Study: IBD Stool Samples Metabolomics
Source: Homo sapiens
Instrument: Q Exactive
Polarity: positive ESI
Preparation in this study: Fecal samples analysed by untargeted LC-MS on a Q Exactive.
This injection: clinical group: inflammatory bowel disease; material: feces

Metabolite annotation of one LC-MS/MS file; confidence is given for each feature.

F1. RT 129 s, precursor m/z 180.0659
94.065,100.00% "C6H8N+ (C3H2O3 lost)"
95.069,7.04%
120.045,2.37% "C7H6NO+ (C2H4O2 lost)"
136.076,15.98% "C8H10NO+ (CO2 lost)"
138.055,11.73% "C7H8NO2+ (C2H2O lost)"
154.050,2.05%
162.055,11.32% "C9H8NO2+ (H2O lost)"
180.066,46.22% "C9H10NO3+ precursor"
ID: 4-Acetamidobenzoic acid, C9H9NO3, [M+H]+, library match (level 2). SMILES CC(=O)Nc1ccc(C(=O)O)cc1

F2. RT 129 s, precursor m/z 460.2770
53.037,3.82%
72.081,8.77% "C4H10N+"
84.081,5.88% "C5H10N+"
86.097,100.00% "C5H12N+"
91.889,8.09%
106.011,4.59%
127.997,4.94%
148.948,4.42%
153.885,5.97%
156.079,5.82%
157.134,14.72% "C8H17N2O+"
159.113,49.37% "C7H15N2O2+"
161.092,7.04% "C6H13N2O3+"
173.106,4.50%
185.129,25.02% "C9H17N2O2+"
187.108,51.76% "C8H15N2O3+"
234.123,4.98%
255.170,9.70%
274.177,17.77% "C12H24N3O4+ (C8H14N2O3 lost)"
300.192,23.95% "C14H26N3O4+ (C6H12N2O3 lost)"
402.108,5.32%
ID: C20H38N5O7+; most likely C20H37N5O7 as [M+H]+. No structure assigned. Confidence 0.95.
Structure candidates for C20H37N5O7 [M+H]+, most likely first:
CCC(C)C(NC(=O)C(NC(=O)C(N)CO)C(C)C)C(=O)NC(C)C(=O)NC(C)C(=O)O (in silico), p=11%
none of these, p=89%

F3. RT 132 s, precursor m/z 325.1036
84.045,19.62% "C4H6NO+"
130.050,100.00% "C5H8NO3+ (C9H9NO4 lost)"
131.054,7.09%
136.040,2.37%
154.050,13.48% "C7H8NO3+ (C7H9NO4 lost)"
172.061,8.93% "C7H10NO4+ (C7H7NO3 lost)"
184.043,2.76%
219.077,2.32%
220.061,21.67% "C11H10NO4+ (C3H7NO3 lost)"
221.064,2.58%
237.087,2.43%
265.083,5.37% "C12H13N2O5+ (C2H4O2 lost)"
307.152,2.31%
ID: C14H17N2O7+; most likely C14H16N2O7 as [M+H]+. No structure assigned. Confidence 0.99.
Structure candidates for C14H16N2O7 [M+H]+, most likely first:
CC(=O)NC(CCC(=O)Nc1ccc(O)c(C(=O)O)c1)C(=O)O (in silico), p=15%
CC(=O)NC(CCC(=O)Nc1cc(O)cc(C(=O)O)c1)C(=O)O (in silico), p=3%
none of these, p=82%

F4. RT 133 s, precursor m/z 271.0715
209.071,1.55%
225.066,1.67%
253.061,58.01% "C14H9N2O3+ (H2O lost)"
254.064,8.43%
271.071,100.00% "C14H11N2O4+ precursor"
ID: C14H11N2O4+; most likely C14H10N2O4 as [M+H]+. No structure assigned. Confidence 0.97.

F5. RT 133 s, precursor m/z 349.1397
70.065,0.85%
84.081,1.14%
86.097,0.95%
136.076,0.89%
138.092,1.26%
164.071,1.15%
182.081,2.00% "C9H12NO3+ (C8H9NO3 lost)"
195.066,0.90%
196.097,5.15% "C10H14NO3+ (C7H7NO3 lost)"
211.087,1.16%
227.118,2.33% "C14H15N2O+ (C3H6O5 lost)"
228.121,0.87%
239.081,2.15% "C14H11N2O2+ (C3H10O4 lost)"
242.105,1.68%
253.097,1.39% "C15H13N2O2+ (C2H8O4 lost)"
271.108,1.38% "C15H15N2O3+ (C2H6O3 lost)"
281.092,1.54% "C16H13N2O3+ (CH8O3 lost)"
299.103,15.48% "C16H15N2O4+ (CH6O2 lost)"
300.108,3.33%
313.119,1.18%
317.113,25.83% "C16H17N2O5+ (CH4O lost)"
318.117,6.01%
331.129,34.42% "C17H19N2O5+ (H2O lost)"
332.132,6.59%
333.134,0.78%
349.140,100.00% "C17H21N2O6+ precursor"
ID: C17H21N2O6+; most likely C17H20N2O6 as [M+H]+. No structure assigned. Confidence 0.86.

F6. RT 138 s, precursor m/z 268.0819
81.070,3.48%
85.029,13.01% "C4H5O2+ (C8H9NO4 lost)"
89.042,2.35%
93.070,2.35%
95.086,3.51%
107.086,2.91%
120.045,3.37%
121.102,2.32%
131.034,3.86% "C5H7O4+ (C7H7NO2 lost)"
132.081,2.77%
133.102,3.24%
135.081,3.21%
138.056,11.10% "C7H8NO2+ (C5H6O4 lost)"
149.096,2.25%
160.076,15.75%
161.079,2.17%
173.133,4.06%
176.071,3.07% "C10H10NO2+ (C2H4O4 lost)"
178.087,2.20%
179.107,3.33%
186.055,2.76% "C11H8NO2+ (CH6O4 lost)"
191.144,4.43%
204.066,100.00% "C11H10NO3+ (CH2O2 + H2O lost)"
205.069,12.46%
205.159,2.39%
206.082,4.30%
215.143,2.27%
222.076,70.80% "C11H12NO4+ (CH2O2 lost)"
223.080,9.67%
232.061,2.43% "C12H10NO4+ (2 H2O lost)"
233.154,5.78%
250.071,46.29% "C12H12NO5+ (H2O lost)"
251.074,7.32%
251.164,3.18%
268.082,24.72% "C12H14NO6+ precursor"
ID: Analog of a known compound (O=C(O)CCC(Nc1ccc(O)cc1)C(=O)O); mass difference +27.9949, +CO. Likely C12H13NO6, observed as [M+H]+. Treat the relationship as a lead only.

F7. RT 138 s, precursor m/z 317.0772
70.065,1.27%
72.081,1.06%
84.081,1.34%
86.097,1.48%
108.044,3.82% "C6H6NO+"
120.081,1.21%
136.040,14.62% "C7H6NO2+ (C8H7NO4 lost)"
136.076,1.63%
154.050,1.16%
158.118,1.93%
164.034,2.08%
230.080,1.08%
248.001,1.40%
281.056,13.95% "C15H9N2O4+ (2 H2O lost)"
282.059,2.03%
298.054,1.06%
299.066,52.88% "C15H11N2O5+ (H2O lost)"
299.102,1.45%
300.070,9.20%
301.119,1.96%
317.077,100.00% "C15H13N2O6+ precursor"
ID: C15H13N2O6+; most likely C15H12N2O6 as [M+H]+. No structure assigned. Confidence 0.98.

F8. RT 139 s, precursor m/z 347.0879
84.081,2.35%
86.097,3.61%
132.044,1.90% "C8H6NO+"
150.055,1.71% "C8H8NO2+ (C8H7NO5 lost)"
170.060,42.11% "C11H8NO+ (C5H7NO6 lost)"
171.063,3.14%
186.092,3.66% "C12H12NO+ (C4H3NO6 lost)"
195.093,1.70% "C13H11N2+ (C3H4O7 lost)"
196.076,2.30% "C13H10NO+ (C3H5NO6 lost)"
197.071,1.98% "C12H9N2O+ (C4H6O6 lost)"
198.056,26.49% "C12H8NO2+ (C4H7NO5 lost)"
199.059,2.51%
205.077,2.07% "C14H9N2+ (C2H6O7 lost)"
211.087,5.72% "C13H11N2O+ (C3H4O6 lost)"
212.071,3.92% "C13H10NO2+ (C3H5NO5 lost)"
213.103,4.54% "C13H13N2O+ (C3H2O6 lost)"
221.071,4.55% "C14H9N2O+ (C2H6O6 lost)"
222.055,3.16% "C14H8NO2+ (C2H7NO5 lost)"
223.087,5.96% "C14H11N2O+ (C2H4O6 lost)"
224.058,3.57%
224.070,2.26%
226.074,1.71%
239.081,15.25% "C14H11N2O2+ (C2H4O5 lost)"
240.088,2.55%
241.097,4.12% "C14H13N2O2+ (C2H2O5 lost)"
257.092,6.48% "C14H13N2O3+ (C2H2O4 lost)"
269.175,4.78%
272.080,3.98%
283.071,4.16% "C15H11N2O4+ (CH2O2 + H2O lost)"
285.087,9.20% "C15H13N2O4+ (CH2O3 lost)"
303.099,3.65% "C15H15N2O5+ (CO2 lost)"
306.030,2.20%
324.041,1.67%
329.077,30.52% "C16H13N2O6+ (H2O lost)"
330.081,6.08%
347.088,100.00% "C16H15N2O7+ precursor"
ID: C16H15N2O7+; most likely C16H14N2O7 as [M+H]+. No structure assigned. Confidence 0.84.

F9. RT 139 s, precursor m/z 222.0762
87.044,4.73% "C4H7O2+ (C7H5NO2 lost)"
93.070,4.38% "C7H9+ (C4H3NO4 lost)"
95.049,3.79%
113.964,21.57%
119.049,4.71% "C8H7O+ (C3H5NO3 lost)"
120.045,29.76% "C7H6NO+ (C4H6O3 lost)"
122.060,7.46% "C7H8NO+ (C4H4O3 lost)"
130.066,51.51% "C9H8N+ (C2H4O4 lost)"
131.050,3.49%
131.069,5.28%
131.975,3.81%
135.044,3.47%
136.040,8.19% "C7H6NO2+ (C4H6O2 lost)"
137.964,6.00%
138.055,11.77% "C7H8NO2+ (C4H4O2 lost)"
141.959,16.59%
148.076,17.05% "C9H10NO+ (C2H2O3 lost)"
153.981,3.49%
155.975,15.36%
156.983,3.91%
158.060,16.03% "C10H8NO+ (CH2O2 + H2O lost)"
159.044,81.74% "C10H7O2+ (CH5NO2 lost)"
159.970,15.01%
160.047,3.54%
164.034,76.17% "C8H6NO3+ (C3H6O lost)"
164.071,31.76% "C9H10NO2+ (C2H2O2 lost)"
176.071,100.00% "C10H10NO2+ (CH2O2 lost)"
177.074,7.68%
177.128,3.52%
177.956,6.97%
178.123,5.28%
182.082,16.15%
200.973,16.86%
204.066,26.59% "C11H10NO3+ (H2O lost)"
206.082,21.15%
222.077,16.02% "C11H12NO4+ precursor"
ID: The ion is C11H12NO4+. Confidence 0.99.

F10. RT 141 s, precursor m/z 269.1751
81.070,16.85% "C6H9+ (C9H16O4 lost)"
93.070,18.79% "C7H9+ (C8H16O4 lost)"
95.086,20.37% "C7H11+ (C8H14O4 lost)"
97.065,6.55% "C6H9O+ (C9H16O3 lost)"
105.070,10.58% "C8H9+ (C7H16O4 lost)"
107.086,15.78% "C8H11+ (C7H14O4 lost)"
109.065,7.36% "C7H9O+ (C8H16O3 lost)"
109.101,12.08% "C8H13+ (C7H12O4 lost)"
115.076,7.59%
119.086,9.71% "C9H11+ (C6H14O4 lost)"
121.102,6.93% "C9H13+ (C6H12O4 lost)"
123.081,8.41% "C8H11O+ (C7H14O3 lost)"
123.117,7.63% "C9H15+ (C6H10O4 lost)"
133.102,19.38% "C10H13+ (C5H12O4 lost)"
135.081,25.24% "C9H11O+ (C6H14O3 lost)"
145.102,9.27% "C11H13+ (C4H12O4 lost)"
147.117,14.29% "C11H15+ (C4H10O4 lost)"
149.096,7.76% "C10H13O+ (C5H12O3 lost)"
151.112,19.85%
161.133,7.29% "C12H17+ (C3H8O4 lost)"
163.148,10.08% "C12H19+ (C3H6O4 lost)"
164.071,8.22%
173.133,21.64% "C13H17+ (C2H8O4 lost)"
175.112,13.38% "C12H15O+ (C3H10O3 lost)"
179.107,22.19%
187.149,14.71% "C14H19+ (CH6O4 lost)"
191.144,23.43% "C13H19O+ (C2H6O3 lost)"
193.123,16.77%
205.159,11.58% "C14H21O+ (CH2O2 + H2O lost)"
207.138,10.62% "C13H19O2+ (C2H6O2 lost)"
215.143,20.56% "C15H19O+ (3 H2O lost)"
233.154,49.15% "C15H21O2+ (2 H2O lost)"
234.157,8.69%
251.165,31.93% "C15H23O3+ (H2O lost)"
253.061,7.80%
269.175,100.00% "C15H25O4+ precursor"
ID: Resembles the [M+H]+ spectrum of Verrucarol (CC1=CC2OC3CC(O)C(C)(C2(CO)CC1)C31CO1, m/z 267.1591); the precursor differs by +H2. Ion C15H25O4+, neutral C15H24O4. Treat the relationship as a lead only.

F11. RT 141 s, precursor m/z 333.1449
82.065,25.59% "C5H8N+"
84.081,100.00% "C5H10N+"
85.084,4.92%
130.087,7.83% "C6H12NO2+"
159.044,4.51% "C10H7O2+ (C7H14N2O3 lost)"
204.066,3.46%
218.081,2.11%
234.092,3.71%
252.102,4.16% "C16H14NO2+ (CH7NO3 lost)"
269.129,19.81% "C16H17N2O2+ (CH2O2 + H2O lost)"
270.113,3.11%
270.132,2.80%
287.139,56.01% "C16H19N2O3+ (CH2O2 lost)"
288.143,8.38%
333.145,31.20% "C17H21N2O5+ precursor"
ID: Formula C17H20N2O5 ([M+H]+), rings plus double bonds: 9. No structure assigned.

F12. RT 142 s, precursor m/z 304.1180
58.918,7.17%
60.021,5.11%
69.070,7.17% "C5H9+"
72.081,10.22% "C4H10N+"
74.077,5.72%
84.081,6.52% "C5H10N+"
90.977,31.05%
105.070,9.60% "C8H9+ (C8H9NO5 lost)"
123.044,67.43% "C7H7O2+ (C9H11NO3 lost)"
125.160,6.44%
133.065,37.48% "C9H9O+ (C7H9NO4 lost)"
136.040,65.58% "C7H6NO2+ (C9H12O3 lost)"
144.102,10.43%
150.056,6.34% "C8H8NO2+ (C8H10O3 lost)"
151.076,22.24% "C9H11O2+ (C7H7NO3 lost)"
153.042,12.63% "C7H7NO3+•"
154.050,10.61% "C7H8NO3+ (C9H10O2 lost)"
170.060,6.91% "C11H8NO+ (C5H10O4 lost)"
171.117,9.75% "C13H15+ (C3H3NO5 lost)"
208.883,10.77%
233.891,6.82%
236.029,8.31%
253.881,10.22%
269.175,16.24%
285.087,15.10%
286.092,13.93%
286.108,43.07% "C16H16NO4+ (H2O lost)"
287.112,14.49%
304.118,100.00% "C16H18NO5+ precursor"
ID: The ion is C16H18NO5+. Confidence 0.96.
